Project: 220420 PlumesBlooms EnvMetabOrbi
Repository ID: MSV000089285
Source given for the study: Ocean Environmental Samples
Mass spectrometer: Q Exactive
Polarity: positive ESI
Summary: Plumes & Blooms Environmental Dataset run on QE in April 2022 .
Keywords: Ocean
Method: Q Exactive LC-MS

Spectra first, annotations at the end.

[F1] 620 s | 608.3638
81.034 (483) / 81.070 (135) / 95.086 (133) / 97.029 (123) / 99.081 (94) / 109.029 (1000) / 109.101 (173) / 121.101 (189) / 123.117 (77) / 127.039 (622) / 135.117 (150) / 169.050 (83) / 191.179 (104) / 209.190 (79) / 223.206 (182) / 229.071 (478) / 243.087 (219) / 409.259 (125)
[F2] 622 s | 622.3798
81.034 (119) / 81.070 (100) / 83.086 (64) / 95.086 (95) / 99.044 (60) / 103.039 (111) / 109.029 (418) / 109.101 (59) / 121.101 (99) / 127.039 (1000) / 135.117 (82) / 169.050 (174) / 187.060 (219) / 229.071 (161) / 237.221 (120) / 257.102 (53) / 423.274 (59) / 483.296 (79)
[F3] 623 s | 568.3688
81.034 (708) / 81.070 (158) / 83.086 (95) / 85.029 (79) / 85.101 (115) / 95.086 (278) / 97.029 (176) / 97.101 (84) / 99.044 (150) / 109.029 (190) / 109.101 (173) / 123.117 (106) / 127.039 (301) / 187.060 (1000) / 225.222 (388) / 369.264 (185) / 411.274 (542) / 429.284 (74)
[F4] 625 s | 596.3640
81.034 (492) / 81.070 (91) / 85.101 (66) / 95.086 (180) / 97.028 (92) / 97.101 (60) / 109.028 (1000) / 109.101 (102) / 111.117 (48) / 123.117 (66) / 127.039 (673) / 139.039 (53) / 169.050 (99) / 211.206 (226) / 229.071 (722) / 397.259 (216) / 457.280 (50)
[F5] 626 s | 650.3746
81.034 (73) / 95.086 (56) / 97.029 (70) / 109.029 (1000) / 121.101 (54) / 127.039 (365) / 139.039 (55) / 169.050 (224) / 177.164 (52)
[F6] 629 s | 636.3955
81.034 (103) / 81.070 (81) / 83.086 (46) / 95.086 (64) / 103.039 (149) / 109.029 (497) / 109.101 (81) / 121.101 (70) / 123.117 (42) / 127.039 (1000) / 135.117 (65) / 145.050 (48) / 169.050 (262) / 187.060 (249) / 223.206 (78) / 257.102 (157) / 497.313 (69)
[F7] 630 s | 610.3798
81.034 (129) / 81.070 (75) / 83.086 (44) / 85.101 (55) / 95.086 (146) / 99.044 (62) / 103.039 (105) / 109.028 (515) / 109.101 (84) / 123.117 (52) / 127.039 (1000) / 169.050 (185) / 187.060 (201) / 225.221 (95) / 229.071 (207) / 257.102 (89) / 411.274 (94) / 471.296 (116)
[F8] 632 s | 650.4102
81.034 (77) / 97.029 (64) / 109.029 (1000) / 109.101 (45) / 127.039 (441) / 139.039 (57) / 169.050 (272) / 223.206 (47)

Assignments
F1 (608.3638): Likely formula C29H50O12 ([M+NH4]+, ion C29H54NO12+).
Peaks: m/z 243.087 C11H15O6+ | m/z 229.071 C10H13O6+ | m/z 223.206 C15H27O+ | m/z 209.190 C14H25O+ | m/z 191.179 C14H23+ | m/z 169.050 C8H9O4+ | m/z 135.117 C10H15+ | m/z 127.039 C6H7O3+ | m/z 123.117 C9H15+ | m/z 121.101 C9H13+ | m/z 109.101 C8H13+ | m/z 109.029 C6H5O2+ | m/z 99.081 C6H11O+ | m/z 97.029 C5H5O2+ | m/z 95.086 C7H11+ | m/z 81.070 C6H9+ | m/z 81.034 C5H5O+
F2 (622.3798): Likely formula C30H52O12 ([M+NH4]+, ion C30H56NO12+). Confidence 0.97.
Peaks: m/z 257.102 C12H17O6+ | m/z 237.221 C16H29O+ | m/z 229.071 C10H13O6+ | m/z 187.060 C8H11O5+ | m/z 169.050 C8H9O4+ | m/z 135.117 C10H15+ | m/z 127.039 C6H7O3+ | m/z 121.101 C9H13+ | m/z 109.101 C8H13+ | m/z 109.029 C6H5O2+ | m/z 103.039 C4H7O3+ | m/z 99.044 C5H7O2+ | m/z 95.086 C7H11+ | m/z 83.086 C6H11+ | m/z 81.070 C6H9+ | m/z 81.034 C5H5O+
F3 (568.3688): Likely formula C27H50O11 ([M+NH4]+, ion C27H54NO11+). Class: Saccharolipids. Confidence 0.99.
Peaks: m/z 225.222 C15H29O+ | m/z 187.060 C8H11O5+ | m/z 127.039 C6H7O3+ | m/z 123.117 C9H15+ | m/z 109.101 C8H13+ | m/z 109.029 C6H5O2+ | m/z 99.044 C5H7O2+ | m/z 97.101 C7H13+ | m/z 97.029 C5H5O2+ | m/z 95.086 C7H11+ | m/z 85.101 C6H13+ | m/z 85.029 C4H5O2+ | m/z 83.086 C6H11+ | m/z 81.070 C6H9+ | m/z 81.034 C5H5O+
F4 (596.3640): Likely formula C28H50O12 ([M+NH4]+, ion C28H54NO12+). Class: Saccharolipids.
Ranked candidates for C28H50O12 [M+NH4]+: Ustilipid F3, CCCCCCCCCCCCCC(=O)OC1C(OC(C)=O)C(CO)OC(OCC(O)C(O)CO)C1OC(C)=O, p=7% | CCCCCCCCCCCCCC(=O)OC1C(O)C(COC(C)=O)OC(OCC(O)C(O)CO)C1OC(C)=O (in silico), p=3% | none of these, p=90%
Peaks: m/z 229.071 C10H13O6+ | m/z 211.206 C14H27O+ | m/z 169.050 C8H9O4+ | m/z 139.039 C7H7O3+ | m/z 127.039 C6H7O3+ | m/z 123.117 C9H15+ | m/z 111.117 C8H15+ | m/z 109.101 C8H13+ | m/z 109.028 C6H5O2+ | m/z 97.101 C7H13+ | m/z 97.028 C5H5O2+ | m/z 95.086 C7H11+ | m/z 85.101 C6H13+ | m/z 81.070 C6H9+ | m/z 81.034 C5H5O+
F5 (650.3746): Likely formula C31H52O13 ([M+NH4]+, ion C31H56NO13+).
Peaks: m/z 177.164 C13H21+ | m/z 169.050 C8H9O4+ | m/z 139.039 C7H7O3+ | m/z 127.039 C6H7O3+ | m/z 121.101 C9H13+ | m/z 109.029 C6H5O2+ | m/z 97.029 C5H5O2+ | m/z 95.086 C7H11+ | m/z 81.034 C5H5O+
F6 (636.3955): Likely formula C31H54O12 ([M+NH4]+, ion C31H58NO12+). Confidence 0.95.
Peaks: m/z 257.102 C12H17O6+ | m/z 223.206 C15H27O+ | m/z 187.060 C8H11O5+ | m/z 169.050 C8H9O4+ | m/z 145.050 C6H9O4+ | m/z 135.117 C10H15+ | m/z 127.039 C6H7O3+ | m/z 123.117 C9H15+ | m/z 121.101 C9H13+ | m/z 109.101 C8H13+ | m/z 109.029 C6H5O2+ | m/z 103.039 C4H7O3+ | m/z 95.086 C7H11+ | m/z 83.086 C6H11+ | m/z 81.070 C6H9+ | m/z 81.034 C5H5O+
F7 (610.3798): Likely formula C29H52O12 ([M+NH4]+, ion C29H56NO12+). Class: Saccharolipids.
Peaks: m/z 257.102 C12H17O6+ | m/z 229.071 C10H13O6+ | m/z 225.221 C15H29O+ | m/z 187.060 C8H11O5+ | m/z 169.050 C8H9O4+ | m/z 127.039 C6H7O3+ | m/z 123.117 C9H15+ | m/z 109.101 C8H13+ | m/z 109.028 C6H5O2+ | m/z 103.039 C4H7O3+ | m/z 99.044 C5H7O2+ | m/z 95.086 C7H11+ | m/z 85.101 C6H13+ | m/z 83.086 C6H11+ | m/z 81.070 C6H9+ | m/z 81.034 C5H5O+
F8 (650.4102): Likely formula C32H56O12 ([M+NH4]+, ion C32H60NO12+). Class: Saccharolipids.
Peaks: m/z 223.206 C15H27O+ | m/z 169.050 C8H9O4+ | m/z 139.039 C7H7O3+ | m/z 127.039 C6H7O3+ | m/z 109.101 C8H13+ | m/z 109.029 C6H5O2+ | m/z 97.029 C5H5O2+ | m/z 81.034 C5H5O+
